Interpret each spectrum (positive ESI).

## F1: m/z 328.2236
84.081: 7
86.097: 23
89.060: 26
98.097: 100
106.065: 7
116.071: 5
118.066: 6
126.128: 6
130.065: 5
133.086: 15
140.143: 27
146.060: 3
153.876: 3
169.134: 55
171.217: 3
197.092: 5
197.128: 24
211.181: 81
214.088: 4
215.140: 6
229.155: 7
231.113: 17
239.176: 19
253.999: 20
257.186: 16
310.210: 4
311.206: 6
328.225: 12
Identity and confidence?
Ion formula C16H30N3O4+; adduct and structure open. (p = 0.98). Retention time: 2.2 min.
Annotated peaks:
84.081 C5H10N+
86.097 C5H12N+
98.097 C6H12N+
106.065 C7H8N+
116.071 C5H10NO2+
118.066 C8H8N+
126.128 C8H16N+
130.065 C9H8N+
140.143 C9H18N+
169.134 C9H17N2O+
197.092 C9H13N2O3+
197.128 C10H17N2O2+
211.181 C12H23N2O+
215.140 C10H19N2O3+
229.155 C11H21N2O3+
239.176 C13H23N2O2+
257.186 C13H25N2O3+
328.225 C16H30N3O4+ (precursor)

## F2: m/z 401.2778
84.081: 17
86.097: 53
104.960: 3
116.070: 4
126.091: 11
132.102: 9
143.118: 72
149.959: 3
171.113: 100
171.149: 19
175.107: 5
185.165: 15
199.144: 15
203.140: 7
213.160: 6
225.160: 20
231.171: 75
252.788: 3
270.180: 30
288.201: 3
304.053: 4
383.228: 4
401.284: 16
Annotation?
Ion C19H37N4O5+, likely [M+H]+ of C19H36N4O5; structure open. (p = 0.93). Retention time: 2.3 min.
Annotated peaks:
84.081 C5H10N+
86.097 C5H12N+
116.070 C5H10NO2+
126.091 C7H12NO+
132.102 C6H14NO2+
143.118 C7H15N2O+
171.113 C8H15N2O2+
171.149 C9H19N2O+
175.107 C7H15N2O3+
185.165 C10H21N2O+
199.144 C10H19N2O2+
203.140 C9H19N2O3+
213.160 C11H21N2O2+
225.160 C12H21N2O2+
231.171 C11H23N2O3+
270.180 C13H24N3O3+

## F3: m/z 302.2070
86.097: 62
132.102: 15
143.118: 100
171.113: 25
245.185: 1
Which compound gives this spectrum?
Ion C14H28N3O4+, likely [M+H]+ of C14H27N3O4; structure open. (p = 0.99). Retention time: 2.3 min.
Structure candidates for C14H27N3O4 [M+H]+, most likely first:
Gly-Ile-Ile, CCC(C)C(NC(=O)C(NC(=O)CN)C(C)CC)C(=O)O 0.17
Gly-Leu-Ile, CCC(C)C(NC(=O)C(CC(C)C)NC(=O)CN)C(=O)O 0.05
Gly-Ile-Leu, CCC(C)C(NC(=O)CN)C(=O)NC(CC(C)C)C(=O)O 0.04
not listed 0.74
Annotated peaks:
86.097 C5H12N+
132.102 C6H14NO2+
143.118 C7H15N2O+
171.113 C8H15N2O2+

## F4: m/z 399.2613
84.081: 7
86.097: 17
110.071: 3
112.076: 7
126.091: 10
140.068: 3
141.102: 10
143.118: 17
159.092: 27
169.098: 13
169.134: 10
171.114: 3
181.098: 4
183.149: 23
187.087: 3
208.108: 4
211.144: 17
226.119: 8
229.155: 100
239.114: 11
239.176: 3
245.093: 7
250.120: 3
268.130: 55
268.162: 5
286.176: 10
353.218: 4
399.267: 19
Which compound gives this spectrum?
Ion C19H35N4O5+, likely [M+H]+ of C19H34N4O5; structure open. (p = 0.95). Retention time: 2.1 min.
Structure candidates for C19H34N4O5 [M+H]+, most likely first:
CCC(C)C(NC(=O)C1CCCN1C(=O)C(NC(=O)C(C)N)C(C)C)C(=O)O 0.19
not listed 0.81
Annotated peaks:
84.081 C5H10N+
86.097 C5H12N+
112.076 C6H10NO+
126.091 C7H12NO+
141.102 C7H13N2O+
143.118 C7H15N2O+
159.092 C10H11N2+
169.098 C8H13N2O2+
169.134 C9H17N2O+
181.098 C9H13N2O2+
183.149 C10H19N2O+
211.144 C11H19N2O2+
226.119 C10H16N3O3+
229.155 C11H21N2O3+
239.114 C10H15N4O3+
268.130 C12H18N3O4+
286.176 C13H24N3O4+
353.218 C17H29N4O4+

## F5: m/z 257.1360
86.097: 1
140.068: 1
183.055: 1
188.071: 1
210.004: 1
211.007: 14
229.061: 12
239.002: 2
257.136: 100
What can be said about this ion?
No confident match or formula. Retention time: 2.7 min.

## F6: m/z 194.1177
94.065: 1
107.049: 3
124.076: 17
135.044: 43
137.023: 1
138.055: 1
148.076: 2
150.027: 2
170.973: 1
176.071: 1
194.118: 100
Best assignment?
Ion formula C11H16NO2+; adduct and structure open. (p = 1.00). Retention time: 2.5 min.
Structure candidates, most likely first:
isoproterenol, CC(C)NCC(O)c1ccc(O)c(O)c1 as [M+H-H2O]+ 0.14
2-phenyl-2-(propan-2-ylamino)acetic acid, CC(C)NC(C(=O)O)c1ccccc1 as [M+H]+ 0.06
(4-carboxyphenyl)methyl-trimethylazanium, C[N+](C)(C)Cc1ccc(C(=O)O)cc1 as [M]+ 0.05
2-phenyl-2-(propylamino)acetic acid, CCCNC(C(=O)O)c1ccccc1 as [M+H]+ 0.04
not listed 0.71
Annotated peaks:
107.049 C7H7O+
124.076 C7H10NO+
135.044 C8H7O2+
148.076 C9H10NO+
194.118 C11H16NO2+ (precursor)

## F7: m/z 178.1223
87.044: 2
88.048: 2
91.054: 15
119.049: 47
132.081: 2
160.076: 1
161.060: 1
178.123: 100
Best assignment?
Ion formula C11H16NO+; adduct and structure open. (p = 1.00). Retention time: 2.2 min.
Annotated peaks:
91.054 C7H7+
119.049 C8H7O+
132.081 C9H10N+
178.123 C11H16NO+ (precursor)

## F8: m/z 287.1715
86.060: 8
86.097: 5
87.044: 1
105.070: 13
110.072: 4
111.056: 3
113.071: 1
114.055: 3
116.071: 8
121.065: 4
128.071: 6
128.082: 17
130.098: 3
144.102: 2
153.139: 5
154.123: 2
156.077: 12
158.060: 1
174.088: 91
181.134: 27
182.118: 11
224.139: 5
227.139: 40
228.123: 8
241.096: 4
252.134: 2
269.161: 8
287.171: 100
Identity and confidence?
Ion C12H23N4O4+, likely [M+H]+ of C12H22N4O4; structure open. Class: Carboxylic acids and derivatives. (p = 0.97). Retention time: 2.1 min.
Annotated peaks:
86.060 C4H8NO+
86.097 C5H12N+
105.070 C8H9+
110.072 C5H8N3+
116.071 C5H10NO2+
128.071 C6H10NO2+
128.082 C5H10N3O+
153.139 C9H17N2+
156.077 C6H10N3O2+
174.088 C6H12N3O3+
181.134 C10H17N2O+
182.118 C10H16NO2+
224.139 C11H18N3O2+
227.139 C11H19N2O3+
228.123 C11H18NO4+
269.161 C12H21N4O3+
287.171 C12H23N4O4+ (precursor)

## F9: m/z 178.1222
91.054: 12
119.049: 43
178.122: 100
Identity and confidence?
Ion formula C11H16NO+; adduct and structure open. (p = 1.00). Retention time: 2.4 min.
Annotated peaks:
91.054 C7H7+
119.049 C8H7O+
178.122 C11H16NO+ (precursor)

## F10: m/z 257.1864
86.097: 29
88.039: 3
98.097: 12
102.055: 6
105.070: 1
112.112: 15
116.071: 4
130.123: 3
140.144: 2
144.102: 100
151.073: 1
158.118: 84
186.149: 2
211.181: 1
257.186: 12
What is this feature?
Ion formula C13H25N2O3+; adduct and structure open. Class: Carboxylic acids and derivatives. (p = 1.00). Retention time: 2.3 min.
Annotated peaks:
86.097 C5H12N+
98.097 C6H12N+
102.055 C4H8NO2+
112.112 C7H14N+
144.102 C7H14NO2+
158.118 C8H16NO2+
257.186 C13H25N2O3+ (precursor)

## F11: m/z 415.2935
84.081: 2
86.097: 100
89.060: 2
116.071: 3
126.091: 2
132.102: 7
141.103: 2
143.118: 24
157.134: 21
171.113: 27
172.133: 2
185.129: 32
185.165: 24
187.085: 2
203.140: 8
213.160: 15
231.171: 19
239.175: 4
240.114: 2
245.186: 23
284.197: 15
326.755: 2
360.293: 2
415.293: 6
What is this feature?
Ion C20H39N4O5+, likely [M+H]+ of C20H38N4O5; structure open. (p = 0.98). Retention time: 2.6 min.
Annotated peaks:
86.097 C5H12N+
132.102 C6H14NO2+
143.118 C7H15N2O+
157.134 C8H17N2O+
171.113 C8H15N2O2+
185.129 C9H17N2O2+
185.165 C10H21N2O+
203.140 C9H19N2O3+
213.160 C11H21N2O2+
231.171 C11H23N2O3+
245.186 C12H25N2O3+
284.197 C14H26N3O3+
415.293 C20H39N4O5+ (precursor)

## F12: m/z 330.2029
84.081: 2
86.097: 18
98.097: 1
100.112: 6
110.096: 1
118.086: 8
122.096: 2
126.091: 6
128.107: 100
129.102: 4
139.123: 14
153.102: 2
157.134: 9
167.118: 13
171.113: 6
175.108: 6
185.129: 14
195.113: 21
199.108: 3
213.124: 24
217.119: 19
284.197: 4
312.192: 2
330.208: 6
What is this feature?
Ion C15H28N3O5+, likely [M+H]+ of C15H27N3O5; structure open. Class: Carboxylic acids and derivatives. (p = 0.84). Retention time: 2.2 min.
Annotated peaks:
86.097 C5H12N+
100.112 C6H14N+
118.086 C5H12NO2+
126.091 C7H12NO+
128.107 C7H14NO+
129.102 C6H13N2O+
139.123 C8H15N2+
157.134 C8H17N2O+
167.118 C9H15N2O+
171.113 C8H15N2O2+
175.108 C7H15N2O3+
185.129 C9H17N2O2+
195.113 C10H15N2O2+
213.124 C10H17N2O3+
217.119 C9H17N2O4+
284.197 C14H26N3O3+

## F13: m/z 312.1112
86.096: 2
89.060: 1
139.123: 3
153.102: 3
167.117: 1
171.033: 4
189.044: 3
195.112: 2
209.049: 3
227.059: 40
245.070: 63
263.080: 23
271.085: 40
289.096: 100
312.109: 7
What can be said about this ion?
No confident match or formula. Retention time: 2.9 min.

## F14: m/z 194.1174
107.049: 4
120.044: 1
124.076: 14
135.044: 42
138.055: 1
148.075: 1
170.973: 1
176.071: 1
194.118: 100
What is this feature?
Ion formula C11H16NO2+; adduct and structure open. (p = 0.99). Retention time: 2.4 min.
Structure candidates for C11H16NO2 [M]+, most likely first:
(4-carboxyphenyl)methyl-trimethylazanium, C[N+](C)(C)Cc1ccc(C(=O)O)cc1 0.15
C[N+](C)(C)CC(=O)c1ccc(O)cc1 (in silico) 0.07
not listed 0.78
Annotated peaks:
107.049 C7H7O+
124.076 C7H10NO+
135.044 C8H7O2+
194.118 C11H16NO2+ (precursor)

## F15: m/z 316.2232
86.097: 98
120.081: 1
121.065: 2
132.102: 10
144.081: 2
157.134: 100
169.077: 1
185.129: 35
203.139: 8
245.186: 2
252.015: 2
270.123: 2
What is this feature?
Ion C15H30N3O4+, likely [M+H]+ of C15H29N3O4; structure open. (p = 0.99). Retention time: 2.2 min.
Structure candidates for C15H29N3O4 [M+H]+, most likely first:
Ala-Ile-Ile, CCC(C)C(NC(=O)C(NC(=O)C(C)N)C(C)CC)C(=O)O 0.08
Ala-Ile-Leu, CCC(C)C(NC(=O)C(C)N)C(=O)NC(CC(C)C)C(=O)O 0.06
Ala-Leu-Ile, CCC(C)C(NC(=O)C(CC(C)C)NC(=O)C(C)N)C(=O)O 0.05
Ala-Leu-Leu, CC(C)CC(NC(=O)C(CC(C)C)NC(=O)C(C)N)C(=O)O 0.03
not listed 0.78
Annotated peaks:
86.097 C5H12N+
132.102 C6H14NO2+
157.134 C8H17N2O+
185.129 C9H17N2O2+
203.139 C9H19N2O3+

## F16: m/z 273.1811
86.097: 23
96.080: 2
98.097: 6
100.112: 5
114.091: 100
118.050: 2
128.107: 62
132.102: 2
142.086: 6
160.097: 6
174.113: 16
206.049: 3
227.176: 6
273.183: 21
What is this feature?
Ion C13H25N2O4+, likely [M+H]+ of C13H24N2O4; structure open. Class: Carboxylic acids and derivatives. (p = 0.97). Retention time: 2.2 min.
Annotated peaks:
86.097 C5H12N+
98.097 C6H12N+
100.112 C6H14N+
114.091 C6H12NO+
128.107 C7H14NO+
142.086 C7H12NO2+
160.097 C7H14NO3+
174.113 C8H16NO3+
227.176 C12H23N2O2+
273.183 C13H25N2O4+ (precursor)

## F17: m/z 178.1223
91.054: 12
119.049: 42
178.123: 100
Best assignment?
Ion formula C11H16NO+; adduct and structure open. (p = 1.00). Retention time: 2.3 min.
Annotated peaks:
91.054 C7H7+
119.049 C8H7O+
178.123 C11H16NO+ (precursor)

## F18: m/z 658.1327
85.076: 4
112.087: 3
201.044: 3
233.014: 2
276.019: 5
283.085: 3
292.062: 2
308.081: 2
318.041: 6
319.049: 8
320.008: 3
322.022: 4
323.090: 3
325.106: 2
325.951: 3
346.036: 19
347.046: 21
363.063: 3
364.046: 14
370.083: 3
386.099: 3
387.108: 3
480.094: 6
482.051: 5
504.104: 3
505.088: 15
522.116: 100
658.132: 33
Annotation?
Unknown. Retention time: 2.3 min.

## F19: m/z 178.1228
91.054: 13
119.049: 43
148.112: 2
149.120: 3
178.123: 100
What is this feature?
Ion formula C11H16NO+; adduct and structure open. (p = 1.00). Retention time: 2.7 min.
Annotated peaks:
91.054 C7H7+
119.049 C8H7O+
148.112 C10H14N+
178.123 C11H16NO+ (precursor)

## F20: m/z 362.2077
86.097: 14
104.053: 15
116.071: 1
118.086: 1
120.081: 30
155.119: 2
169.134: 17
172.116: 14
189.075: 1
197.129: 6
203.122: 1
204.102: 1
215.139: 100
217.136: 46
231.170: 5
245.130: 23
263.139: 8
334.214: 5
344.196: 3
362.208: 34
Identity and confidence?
Ion C19H28N3O4+, likely [M+H]+ of C19H27N3O4; structure open. (p = 0.93). Retention time: 2.3 min.
Structure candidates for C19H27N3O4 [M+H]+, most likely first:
Val-Pro-Phe, CC(C)C(N)C(=O)N1CCCC1C(=O)NC(Cc1ccccc1)C(=O)O 0.49
Val-Phe-Pro, CC(C)C(N)C(=O)NC(Cc1ccccc1)C(=O)N1CCCC1C(=O)O 0.04
Phe-Pro-Val, CC(C)C(NC(=O)C1CCCN1C(=O)C(N)Cc1ccccc1)C(=O)O 0.04
not listed 0.43
Annotated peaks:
86.097 C5H12N+
120.081 C8H10N+
169.134 C9H17N2O+
197.129 C10H17N2O2+
215.139 C10H19N2O3+
231.170 C11H23N2O3+
245.130 C14H17N2O2+
263.139 C14H19N2O3+
334.214 C18H28N3O3+
362.208 C19H28N3O4+ (precursor)

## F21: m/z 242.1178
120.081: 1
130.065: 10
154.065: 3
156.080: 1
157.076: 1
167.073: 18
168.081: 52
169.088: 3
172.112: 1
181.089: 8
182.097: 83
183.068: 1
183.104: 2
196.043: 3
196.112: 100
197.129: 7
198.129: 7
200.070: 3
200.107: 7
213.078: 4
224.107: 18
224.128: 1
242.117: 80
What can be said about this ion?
Ion formula C15H16NO2+; adduct and structure open. (p = 0.99). Retention time: 2.6 min.
Annotated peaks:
130.065 C9H8N+
167.073 C12H9N+•
168.081 C12H10N+
182.097 C13H12N+
196.112 C14H14N+
198.129 C14H16N+
200.107 C13H14NO+
224.107 C15H14NO+
242.117 C15H16NO2+ (precursor)

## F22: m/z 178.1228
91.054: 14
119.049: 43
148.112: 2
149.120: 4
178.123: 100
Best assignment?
Ion formula C11H16NO+; adduct and structure open. (p = 1.00). Retention time: 2.8 min.
Annotated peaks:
91.054 C7H7+
119.049 C8H7O+
148.112 C10H14N+
178.123 C11H16NO+ (precursor)

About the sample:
Source: Amycolatopsis
Mass spectrometer: Q-Exactive
Preparation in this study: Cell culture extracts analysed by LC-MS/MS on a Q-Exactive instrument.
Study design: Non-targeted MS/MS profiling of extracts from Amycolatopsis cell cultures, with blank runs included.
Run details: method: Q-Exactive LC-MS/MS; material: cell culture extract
Project: Amycolatopsis Extracts
Tags: Amycolatopsis, LC-MS/MS, extracts
